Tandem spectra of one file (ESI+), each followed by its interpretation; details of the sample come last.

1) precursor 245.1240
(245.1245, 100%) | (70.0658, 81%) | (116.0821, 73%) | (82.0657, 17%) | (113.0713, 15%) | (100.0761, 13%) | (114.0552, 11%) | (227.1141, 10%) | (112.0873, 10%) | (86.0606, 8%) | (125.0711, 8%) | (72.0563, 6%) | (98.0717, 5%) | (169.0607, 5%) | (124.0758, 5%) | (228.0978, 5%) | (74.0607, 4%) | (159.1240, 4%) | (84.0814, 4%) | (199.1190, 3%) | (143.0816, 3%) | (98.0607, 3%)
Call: Ion formula C9H17N4O4+; adduct and structure open. (p = 0.99). Observed at 1.2 min.
Peak assignments: 245.1245 C9H17N4O4+ (precursor); 228.0978 C9H14N3O4+ loss of NH3; 227.1141 C9H15N4O3+ loss of H2O; 199.1190 C8H15N4O2+ loss of CH2O2; 169.0607 C7H9N2O3+ loss of C2H8N2O; 159.1240 C6H15N4O+ loss of C3H2O3; 125.0711 C6H9N2O+; 124.0758 C7H10NO+; 116.0821 C4H10N3O+; 114.0552 C5H8NO2+; 113.0713 C5H9N2O+; 112.0873 C5H10N3+; 100.0761 C5H10NO+; 98.0717 C4H8N3+; 86.0606 C4H8NO+; 84.0814 C5H10N+; 82.0657 C5H8N+; 74.0607 C3H8NO+; 70.0658 C4H8N+
Structure candidates for C9H16N4O4 [M+H]+, most likely first: N=C(N)NCCC(O)C(C(=O)O)N1CCC1=O (0.11); none of these (0.89)

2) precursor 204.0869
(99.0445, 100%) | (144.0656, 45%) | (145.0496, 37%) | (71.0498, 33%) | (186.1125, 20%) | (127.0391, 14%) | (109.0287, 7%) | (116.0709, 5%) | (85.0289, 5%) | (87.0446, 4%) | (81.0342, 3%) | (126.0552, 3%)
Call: Ion formula C8H14NO5+; adduct and structure open. (p = 1.00). Observed at 1.4 min.
Peak assignments: 145.0496 C6H9O4+ loss of C2H5NO; 144.0656 C6H10NO3+ loss of C2H4O2; 127.0391 C6H7O3+ loss of C2H7NO2; 116.0709 C5H10NO2+ loss of C3H4O3; 109.0287 C6H5O2+ loss of C2H9NO3; 99.0445 C5H7O2+; 87.0446 C4H7O2+; 85.0289 C4H5O2+; 71.0498 C4H7O+

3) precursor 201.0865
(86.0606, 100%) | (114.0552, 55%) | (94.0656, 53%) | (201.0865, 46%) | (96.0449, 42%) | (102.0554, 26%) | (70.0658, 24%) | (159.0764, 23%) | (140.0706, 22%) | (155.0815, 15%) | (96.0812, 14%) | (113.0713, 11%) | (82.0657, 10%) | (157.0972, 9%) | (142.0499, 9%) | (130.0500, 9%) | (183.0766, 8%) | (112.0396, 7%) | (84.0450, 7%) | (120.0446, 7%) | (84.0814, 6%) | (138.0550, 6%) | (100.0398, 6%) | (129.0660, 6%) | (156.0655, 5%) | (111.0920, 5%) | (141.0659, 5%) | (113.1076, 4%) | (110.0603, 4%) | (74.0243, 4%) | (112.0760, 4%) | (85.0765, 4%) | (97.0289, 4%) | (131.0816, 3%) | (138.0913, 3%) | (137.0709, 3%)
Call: Ion formula C8H13N2O4+; adduct and structure open. (p = 0.99). Observed at 1.4 min.
Peak assignments: 201.0865 C8H13N2O4+ (precursor); 183.0766 C8H11N2O3+ loss of H2O; 159.0764 C6H11N2O3+ loss of C2H2O; 157.0972 C7H13N2O2+ loss of CO2; 156.0655 C7H10NO3+ loss of CH3NO; 155.0815 C7H11N2O2+ loss of CH2O2; 142.0499 C6H8NO3+ loss of C2H5NO; 141.0659 C6H9N2O2+ loss of C2H4O2; 140.0706 C7H10NO2+ loss of CH3NO2; 138.0550 C7H8NO2+ loss of CH5NO2; 130.0500 C5H8NO3+ loss of C3H5NO; 129.0660 C5H9N2O2+ loss of C3H4O2; 120.0446 C7H6NO+ loss of CH7NO3; 114.0552 C5H8NO2+ loss of C3H5NO2; 113.1076 C6H13N2+ loss of C2O4; 113.0713 C5H9N2O+ loss of C3H4O3; 112.0760 C6H10NO+ loss of C2H3NO3; 112.0396 C5H6NO2+ loss of C3H7NO2; 111.0920 C6H11N2+ loss of C2H2O4; 110.0603 C6H8NO+ loss of C2H5NO3; 102.0554 C4H8NO2+ loss of C4H5NO2; 100.0398 C4H6NO2+; 96.0812 C6H10N+; 96.0449 C5H6NO+; 94.0656 C6H8N+; 86.0606 C4H8NO+; 84.0814 C5H10N+; 84.0450 C4H6NO+; 82.0657 C5H8N+; 74.0243 C2H4NO2+; 70.0658 C4H8N+
Structure candidates for C8H12N2O4 [M+H]+, most likely first: NC(CC1CN2C(=O)CC2O1)C(=O)O (0.16); none of these (0.84)

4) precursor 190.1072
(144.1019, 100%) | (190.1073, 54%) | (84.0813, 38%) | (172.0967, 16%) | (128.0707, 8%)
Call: Ion formula C8H16NO4+; adduct and structure open. (p = 1.00). Observed at 1.4 min.
Peak assignments: 190.1073 C8H16NO4+ (precursor); 172.0967 C8H14NO3+ loss of H2O; 144.1019 C7H14NO2+ loss of CH2O2; 128.0707 C6H10NO2+ loss of C2H6O2; 84.0813 C5H10N+

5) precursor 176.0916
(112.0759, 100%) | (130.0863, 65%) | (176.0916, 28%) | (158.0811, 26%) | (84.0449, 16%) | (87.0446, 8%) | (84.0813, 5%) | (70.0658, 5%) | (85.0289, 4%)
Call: C7H13NO4, [M+H]+, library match (level 2). SMILES CCNC(CCC(=O)O)C(=O)O. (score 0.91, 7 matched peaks). Observed at 1.4 min.
Peak assignments: 176.0916 C7H14NO4+ (precursor); 158.0811 C7H12NO3+ loss of H2O; 130.0863 C6H12NO2+ loss of CH2O2; 112.0759 C6H10NO+ loss of CH2O2 + H2O; 85.0289 C4H5O2+ loss of C3H9NO2; 84.0813 C5H10N+ loss of C2H4O4; 84.0449 C4H6NO+ loss of C3H8O3

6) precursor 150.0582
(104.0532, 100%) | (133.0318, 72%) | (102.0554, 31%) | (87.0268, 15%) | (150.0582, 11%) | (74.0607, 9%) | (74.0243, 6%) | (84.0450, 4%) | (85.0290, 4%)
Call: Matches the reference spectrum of Methionine. Formula C5H11NO2S, ion [M+H]+, structure CSCCC(N)C(=O)O. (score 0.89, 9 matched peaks). Observed at 1.4 min.
Peak assignments: 150.0582 C5H12NO2S+ (precursor); 133.0318 C5H9O2S+ loss of NH3; 104.0532 C4H10NS+ loss of CH2O2; 102.0554 C4H8NO2+ loss of CH4S; 87.0268 C4H7S+ loss of CH5NO2; 85.0290 C4H5O2+ loss of CH7NS; 84.0450 C4H6NO+ loss of CH6OS; 74.0607 C3H8NO+ loss of C2H4OS; 74.0243 C2H4NO2+ loss of C3H8S

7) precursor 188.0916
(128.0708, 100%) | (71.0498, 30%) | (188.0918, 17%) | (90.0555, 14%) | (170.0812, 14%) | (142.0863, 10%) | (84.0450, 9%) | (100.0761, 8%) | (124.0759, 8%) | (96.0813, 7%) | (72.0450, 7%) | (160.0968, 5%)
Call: Ion C8H14NO4+, likely [M+H]+ of C8H13NO4; structure open. (p = 0.74). Observed at 1.5 min.
Peak assignments: 188.0918 C8H14NO4+ (precursor); 170.0812 C8H12NO3+ loss of H2O; 160.0968 C7H14NO3+ loss of CO; 142.0863 C7H12NO2+ loss of CH2O2; 128.0708 C6H10NO2+ loss of C2H4O2; 124.0759 C7H10NO+ loss of CH2O2 + H2O; 100.0761 C5H10NO+ loss of C3H4O3; 96.0813 C6H10N+ loss of C2H4O4; 90.0555 C3H8NO2+ loss of C5H6O2; 84.0450 C4H6NO+; 72.0450 C3H6NO+; 71.0498 C4H7O+

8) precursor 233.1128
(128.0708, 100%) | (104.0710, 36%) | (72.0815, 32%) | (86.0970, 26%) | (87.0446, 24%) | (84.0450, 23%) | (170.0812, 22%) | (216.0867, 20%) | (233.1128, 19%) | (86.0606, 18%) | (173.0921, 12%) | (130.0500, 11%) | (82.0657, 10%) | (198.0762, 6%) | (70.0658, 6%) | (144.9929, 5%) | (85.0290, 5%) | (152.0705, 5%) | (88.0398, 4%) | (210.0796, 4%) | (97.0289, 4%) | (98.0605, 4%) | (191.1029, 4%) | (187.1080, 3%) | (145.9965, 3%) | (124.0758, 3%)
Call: Ion formula C9H17N2O5+; adduct and structure open. Likely class: Carboxylic acids and derivatives. (p = 1.00). Observed at 1.5 min.
Peak assignments: 233.1128 C9H17N2O5+ (precursor); 216.0867 C9H14NO5+ loss of NH3; 198.0762 C9H12NO4+ loss of H2O + NH3; 173.0921 C7H13N2O3+ loss of C2H4O2; 170.0812 C8H12NO3+ loss of CH5NO2; 152.0705 C8H10NO2+ loss of CH7NO3; 130.0500 C5H8NO3+; 128.0708 C6H10NO2+; 104.0710 C4H10NO2+; 88.0398 C3H6NO2+; 87.0446 C4H7O2+; 86.0970 C5H12N+; 86.0606 C4H8NO+; 85.0290 C4H5O2+; 84.0450 C4H6NO+; 82.0657 C5H8N+; 72.0815 C4H10N+; 70.0658 C4H8N+

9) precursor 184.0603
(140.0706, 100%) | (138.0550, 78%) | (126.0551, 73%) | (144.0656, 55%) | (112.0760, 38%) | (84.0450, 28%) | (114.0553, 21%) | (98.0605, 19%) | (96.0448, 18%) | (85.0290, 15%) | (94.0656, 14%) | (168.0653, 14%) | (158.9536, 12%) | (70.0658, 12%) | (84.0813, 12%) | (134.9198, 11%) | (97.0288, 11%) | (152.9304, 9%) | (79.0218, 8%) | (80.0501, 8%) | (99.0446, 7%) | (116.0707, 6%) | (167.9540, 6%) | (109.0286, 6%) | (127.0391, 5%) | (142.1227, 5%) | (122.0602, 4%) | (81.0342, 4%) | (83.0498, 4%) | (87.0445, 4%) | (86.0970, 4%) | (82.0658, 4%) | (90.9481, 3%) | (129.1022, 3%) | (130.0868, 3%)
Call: Ion formula C8H10NO4+; adduct and structure open. (p = 0.99). Observed at 1.5 min.
Peak assignments: 140.0706 C7H10NO2+ loss of CO2; 138.0550 C7H8NO2+ loss of CH2O2; 127.0391 C6H7O3+ loss of C2H3NO; 126.0551 C6H8NO2+ loss of C2H2O2; 122.0602 C7H8NO+ loss of CH2O3; 114.0553 C5H8NO2+ loss of C3H2O2; 112.0760 C6H10NO+ loss of C2O3; 109.0286 C6H5O2+ loss of C2H5NO2; 99.0446 C5H7O2+ loss of C3H3NO2; 98.0605 C5H8NO+ loss of C3H2O3; 97.0288 C5H5O2+ loss of C3H5NO2; 96.0448 C5H6NO+ loss of C3H4O3; 94.0656 C6H8N+ loss of C2H2O4; 85.0290 C4H5O2+ loss of C4H5NO2; 84.0813 C5H10N+ loss of C3O4; 84.0450 C4H6NO+; 81.0342 C5H5O+; 80.0501 C5H6N+; 70.0658 C4H8N+

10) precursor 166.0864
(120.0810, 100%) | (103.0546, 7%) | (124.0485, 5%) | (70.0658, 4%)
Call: Putatively Phenylalanine (C9H11NO2, [M+H]+): NC(Cc1ccccc1)C(=O)O. Observed at 1.5 min.
Peak assignments: 120.0810 C8H10N+ loss of CH2O2; 103.0546 C8H7+ loss of CH5NO2

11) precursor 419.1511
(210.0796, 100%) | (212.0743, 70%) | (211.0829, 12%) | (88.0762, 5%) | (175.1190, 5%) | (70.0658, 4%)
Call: Ion formula C14H31N2O8S2+; adduct and structure open. (p = 0.97). Observed at 1.6 min.
Peak assignments: 212.0743 C10H14NO2S+; 210.0796 C7H16NO4S+; 88.0762 C4H10NO+; 70.0658 C4H8N+

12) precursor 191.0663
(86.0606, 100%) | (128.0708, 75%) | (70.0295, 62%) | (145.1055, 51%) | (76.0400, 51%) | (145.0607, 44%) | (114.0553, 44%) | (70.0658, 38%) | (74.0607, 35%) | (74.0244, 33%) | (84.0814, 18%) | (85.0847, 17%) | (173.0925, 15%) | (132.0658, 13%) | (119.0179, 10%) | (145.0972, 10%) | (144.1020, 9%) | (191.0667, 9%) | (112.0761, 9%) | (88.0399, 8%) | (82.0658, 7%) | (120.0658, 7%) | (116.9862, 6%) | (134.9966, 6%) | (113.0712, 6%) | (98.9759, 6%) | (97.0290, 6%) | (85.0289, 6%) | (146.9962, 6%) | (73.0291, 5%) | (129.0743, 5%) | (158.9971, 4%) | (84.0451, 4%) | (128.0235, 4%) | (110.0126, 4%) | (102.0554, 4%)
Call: Ion C6H11N2O5+, likely [M+H]+ of C6H10N2O5; structure open. (p = 0.96). Observed at 1.6 min.
Peak assignments: 191.0667 C6H11N2O5+ (precursor); 145.0607 C5H9N2O3+ loss of CH2O2; 132.0658 C5H10NO3+ loss of CHNO2; 120.0658 C4H10NO3+ loss of C2HNO2; 114.0553 C5H8NO2+ loss of CH3NO3; 113.0712 C5H9N2O+ loss of CH2O4; 97.0290 C5H5O2+ loss of CH6N2O3; 88.0399 C3H6NO2+; 86.0606 C4H8NO+; 85.0289 C4H5O2+; 84.0814 C5H10N+; 84.0451 C4H6NO+; 82.0658 C5H8N+; 76.0400 C2H6NO2+; 74.0607 C3H8NO+; 74.0244 C2H4NO2+; 73.0291 C3H5O2+; 70.0658 C4H8N+; 70.0295 C3H4NO+

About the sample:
Organism: Streptomyces clavuligerus
Strain: ATCC 27064
Project: Streptomyces clavuligerus Lab
